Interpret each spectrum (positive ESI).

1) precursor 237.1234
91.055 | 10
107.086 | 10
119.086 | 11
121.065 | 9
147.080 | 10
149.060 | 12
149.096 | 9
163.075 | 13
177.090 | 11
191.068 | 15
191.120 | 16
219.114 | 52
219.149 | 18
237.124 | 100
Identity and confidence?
Fragments: 219.114 C12H15N2O2+, 163.075 C10H11O2+, 149.060 C9H9O2+, 147.080 C10H11O+, 119.086 C9H11+, 107.086 C8H11+. Composition C12H17N2O3+; not identified further. Confidence 0.99. Retention time: 109 s.
Possible structures for C12H16N2O3 [M+H]+ (probability): Cyclobarbital, CCC1(C2=CCCCC2)C(=O)NC(=O)NC1=O 0.09; Hexobarbital, CN1C(=O)NC(=O)C(C)(C2=CCCCC2)C1=O 0.06; not listed 0.85

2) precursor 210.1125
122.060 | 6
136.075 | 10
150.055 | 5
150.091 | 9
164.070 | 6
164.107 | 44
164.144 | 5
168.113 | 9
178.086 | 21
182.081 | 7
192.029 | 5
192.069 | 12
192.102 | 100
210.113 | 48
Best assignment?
Assigned ions: 192.102 C11H14NO2+, 178.086 C10H12NO2+, 164.107 C10H14NO+. Ion C11H16NO3+, likely [M+H]+ of C11H15NO3; structure open. Confidence 0.93. Retention time: 111 s.

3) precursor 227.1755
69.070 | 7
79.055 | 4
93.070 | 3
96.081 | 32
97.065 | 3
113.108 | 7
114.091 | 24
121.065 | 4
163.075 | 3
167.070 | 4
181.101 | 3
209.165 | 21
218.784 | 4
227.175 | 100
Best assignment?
Fragments: 114.091 C6H12NO+, 96.081 C6H10N+. Composition C12H23N2O2+; not identified further. Confidence 1.00. Retention time: 111 s.

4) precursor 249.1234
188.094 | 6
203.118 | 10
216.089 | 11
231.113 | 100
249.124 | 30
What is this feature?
Composition C13H17N2O3+; not identified further. Confidence 1.00. Retention time: 113 s.

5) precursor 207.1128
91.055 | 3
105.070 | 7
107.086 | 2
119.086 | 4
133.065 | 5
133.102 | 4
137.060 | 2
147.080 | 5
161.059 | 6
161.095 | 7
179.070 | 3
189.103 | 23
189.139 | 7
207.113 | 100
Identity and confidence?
Fragment formulas: 189.103 C11H13N2O+, 147.080 C10H11O+, 133.102 C10H13+, 133.065 C9H9O+, 119.086 C9H11+, 105.070 C8H9+. Composition C11H15N2O2+; not identified further. Confidence 0.98. Retention time: 119 s.

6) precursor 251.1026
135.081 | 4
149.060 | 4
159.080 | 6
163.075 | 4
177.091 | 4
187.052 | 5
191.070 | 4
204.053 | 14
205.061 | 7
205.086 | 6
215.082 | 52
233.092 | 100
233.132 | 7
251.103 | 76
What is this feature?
Assigned ions: 233.092 C12H13N2O3+, 215.082 C12H11N2O2+, 205.061 C10H9N2O3+. Composition C12H15N2O4+; not identified further. Confidence 0.98. Retention time: 124 s.

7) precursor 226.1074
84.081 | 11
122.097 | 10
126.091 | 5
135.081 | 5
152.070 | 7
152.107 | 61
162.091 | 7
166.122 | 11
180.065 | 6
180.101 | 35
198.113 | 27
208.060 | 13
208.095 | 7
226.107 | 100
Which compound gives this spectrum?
Main product ions: 198.113 C10H16NO3+, 162.091 C10H12NO+, 152.107 C9H14NO+, 152.070 C8H10NO2+, 122.097 C8H12N+, 84.081 C5H10N+. Composition C11H16NO4+; not identified further. Confidence 1.00. Retention time: 125 s.

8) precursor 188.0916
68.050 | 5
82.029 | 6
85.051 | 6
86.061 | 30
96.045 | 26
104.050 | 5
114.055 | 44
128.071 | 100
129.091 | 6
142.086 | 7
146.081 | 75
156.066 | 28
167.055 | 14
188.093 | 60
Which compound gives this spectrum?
Fragments: 146.081 C6H12NO3+, 128.071 C6H10NO2+, 114.055 C5H8NO2+. Ion C8H14NO4+, likely [M+H]+ of C8H13NO4; structure open. Confidence 0.88. Retention time: 126 s.
Possible structures for C8H13NO4 [M+H]+ (probability): methyl (2S,4R)-1-acetyl-4-hydroxypyrrolidine-2-carboxylate, COC(=O)C1CC(O)CN1C(C)=O 0.09; methyl (Z)-2-acetamido-4-methoxybut-2-enoate, COCC=C(NC(C)=O)C(=O)OC 0.06; not listed 0.85

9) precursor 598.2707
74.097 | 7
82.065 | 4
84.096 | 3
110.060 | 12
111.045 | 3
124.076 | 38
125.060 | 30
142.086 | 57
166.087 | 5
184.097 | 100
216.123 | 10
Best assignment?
Fragment formulas: 184.097 C9H14NO3+, 142.086 C7H12NO2+. Ion formula probably C25H44NO15+. Confidence 0.54. Retention time: 126 s.

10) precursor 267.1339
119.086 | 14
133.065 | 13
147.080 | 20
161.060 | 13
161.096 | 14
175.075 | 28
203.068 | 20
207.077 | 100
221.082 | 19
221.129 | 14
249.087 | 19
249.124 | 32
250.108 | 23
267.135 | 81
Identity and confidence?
Main product ions: 250.108 C13H16NO4+, 249.124 C13H17N2O3+, 221.082 C12H13O4+, 207.077 C10H11N2O3+, 161.096 C11H13O+, 147.080 C10H11O+. Ion formula probably C13H19N2O4+. Confidence 0.79. Retention time: 127 s.

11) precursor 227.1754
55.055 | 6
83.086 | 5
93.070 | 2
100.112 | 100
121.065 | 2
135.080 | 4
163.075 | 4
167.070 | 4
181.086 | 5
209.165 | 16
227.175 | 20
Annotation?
Assigned ions: 209.165 C12H21N2O+, 100.112 C6H14N+, 55.055 C4H7+. Composition C12H23N2O2+; not identified further. Confidence 1.00. Retention time: 133 s.

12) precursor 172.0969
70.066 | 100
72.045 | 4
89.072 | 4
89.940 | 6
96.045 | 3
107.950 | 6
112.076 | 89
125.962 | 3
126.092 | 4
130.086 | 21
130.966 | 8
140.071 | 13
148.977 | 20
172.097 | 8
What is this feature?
Assigned ions: 112.076 C6H10NO+, 70.066 C4H8N+. Ion C8H14NO3+, likely [M+H]+ of C8H13NO3; structure open. Confidence 0.75. Retention time: 137 s.

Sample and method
Source given for the study: environmental samples
Instrument: Q Exactive HF
Preparation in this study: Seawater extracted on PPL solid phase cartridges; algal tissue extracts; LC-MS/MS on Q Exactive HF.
Water position: Mid_water
Setting: kelp forest site 2
Material: seawater dissolved organic matter
Extract: PPL solid phase extraction
Data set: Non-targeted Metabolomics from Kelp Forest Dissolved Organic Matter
